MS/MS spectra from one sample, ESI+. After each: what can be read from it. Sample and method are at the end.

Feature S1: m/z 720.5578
86.100,1;125.000,4;184.074,100 (C5H15NO4P+);185.078,6;575.505,4;576.503,4;577.520,3;578.519,2;717.522,4;718.441,1;718.573,19;720.561,18 (C39H79NO8P+ precursor)
Annotation: PC 31:0, C39H78NO8P, [M+H]+; phosphatidylcholine by its class-specific fragments. Observed at 11.4 min.

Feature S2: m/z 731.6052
86.097,1;125.000,4 (C2H6O4P+);184.074,100 (C5H15NO4P+);185.078,7;186.080,2;339.286,6;364.281,1;392.298,3;462.295,1;589.550,1;727.999,2;728.497,6;728.557,3;728.997,4;729.506,2;729.567,1;731.608,18 (C41H84N2O6P+ precursor)
Annotation: [M+H]+ of SM 36:1;O2, C41H83N2O6P (rule-based lipid annotation). Observed at 11.7 min.

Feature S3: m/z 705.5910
104.108,1;125.000,5 (C2H6O4P+);184.074,100 (C5H15NO4P+);185.078,6;186.078,2;703.503,4;703.576,17;705.590,19 (C39H82N2O6P+ precursor)
Annotation: SM 34:0;O2, C39H81N2O6P, [M+H]+; sphingomyelin by its class-specific fragments. Observed at 11.4 min.

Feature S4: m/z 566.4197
85.103,5;152.998,4;155.010,7 (C3H8O5P+);216.065,10 (C5H15NO6P+);264.263,7;282.279,17 (C18H36NO+);365.185,4;394.402,11;395.411,7;425.400,88 (C27H53O3+);426.405,30;505.357,7;548.409,22 (C29H59NO6P+ loss of H2O);548.542,5;549.408,21;563.328,9;564.426,7;566.424,100 (C29H61NO7P+ precursor)
Annotation: Level 3: LPE 24:0 | C29H60NO7P | [M+H]+. Observed at 11.6 min.

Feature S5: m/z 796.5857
86.099,1;125.000,5 (C2H6O4P+);184.074,100 (C5H15NO4P+);185.076,8;510.360,1;653.552,1;792.594,8;793.489,1;793.593,10;794.604,5;796.587,13 (C45H83NO8P+ precursor)
Annotation: The ion is C45H83NO8P+. Class: Glycerophospholipids. Observed at 10.9 min.

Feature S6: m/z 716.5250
86.097,4;125.001,2;184.074,100 (C5H15NO4P+);185.077,2;282.282,3;306.281,2;319.262,1;337.276,3;339.292,2;575.507,29 (C37H67O4+);576.452,1;576.510,14;577.514,2;578.525,1;655.463,1;713.510,1;714.528,4;716.520,9 (C39H75NO8P+ precursor)
Annotation: The ion is C39H75NO8P+. Class: Glycerophospholipids. Observed at 11.3 min.

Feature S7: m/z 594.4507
104.108,38 (C5H14NO+);124.999,8;145.099,4;184.045,7;184.075,100 (C5H15NO4P+);185.079,5;189.132,4;258.117,5;262.253,25;318.989,5;556.557,5;574.556,11;575.566,9;586.808,4;592.420,6;592.459,6;592.491,7;594.448,96 (C31H65NO7P+ precursor)
Annotation: Lipid: LPC 23:0 (C31H64NO7P, [M+H]+). Branching and the place of the chain on the backbone are not determined. Observed at 11.4 min.

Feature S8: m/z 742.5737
86.098,2;125.000,4;184.074,100 (C5H15NO4P+);185.077,6;601.517,3;603.546,2;605.552,4 (C39H73O4+);606.554,1;681.479,1;740.555,4;742.576,22 (C42H81NO7P+ precursor)
Annotation: [M+H]+ of PC O-34:3, C42H80NO7P (rule-based lipid annotation). Observed at 11.9 min.

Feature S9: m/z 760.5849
101.072,7;125.001,4 (C2H6O4P+);146.984,3;184.074,100 (C5H15NO4P+);185.078,6;621.486,1;705.489,1;756.552,1;757.013,1;757.557,3;758.576,10;760.585,12 (C42H83NO8P+ precursor)
Annotation: C42H83NO8P+; most likely C42H82NO8P as [M+H]+. No structure assigned. Class: Glycerophospholipids. Observed at 12.3 min.

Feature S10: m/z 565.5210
85.101,5 (C6H13+);97.102,6 (C7H13+);121.101,8 (C9H13+);135.116,7;149.131,5;153.129,5;163.149,5 (C12H19+);199.168,5;213.184,5;247.243,13 (C18H31+);265.254,100 (C18H33O+);266.259,18;283.264,100 (C18H35O2+);284.266,17;310.312,6;529.498,17 (C36H65O2+ loss of 2 H2O);530.499,6;547.509,15 (C36H67O3+ loss of H2O)
Annotation: The ion is C36H69O4+. Observed at 10.8 min.

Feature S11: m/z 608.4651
86.097,2;104.108,21 (C5H14NO+);125.001,3 (C2H6O4P+);184.074,54 (C5H15NO4P+);185.074,3;240.102,2;258.108,1;259.113,1;323.308,1;408.308,2;425.394,3;492.369,1;590.399,2;590.445,5;591.453,2;600.921,1;606.228,1;608.466,100 (C32H67NO7P+ precursor)
Annotation: LPC 24:0, C32H66NO7P, [M+H]+; lysophosphatidylcholine by its class-specific fragments. Observed at 12.2 min.

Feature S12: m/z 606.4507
104.109,18;106.048,2;120.967,1;125.001,4 (C2H6O4P+);140.143,1;155.007,2;183.991,1;184.074,59 (C5H15NO4P+);185.076,4;423.387,8 (C30H49N+•);517.328,2;527.578,1;588.431,4;589.448,2;603.408,2;604.352,4;604.416,4;606.450,100 (C32H65NO7P+ precursor)
Annotation: lysophosphatidylcholine; LPC 24:1; C32H64NO7P; [M+H]+. Observed at 11.0 min.

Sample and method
Species: Mus musculus
MS platform: Bruker impact HD (Q-TOF)
Material: colon
Time: embryonic day 17.5
Dataset: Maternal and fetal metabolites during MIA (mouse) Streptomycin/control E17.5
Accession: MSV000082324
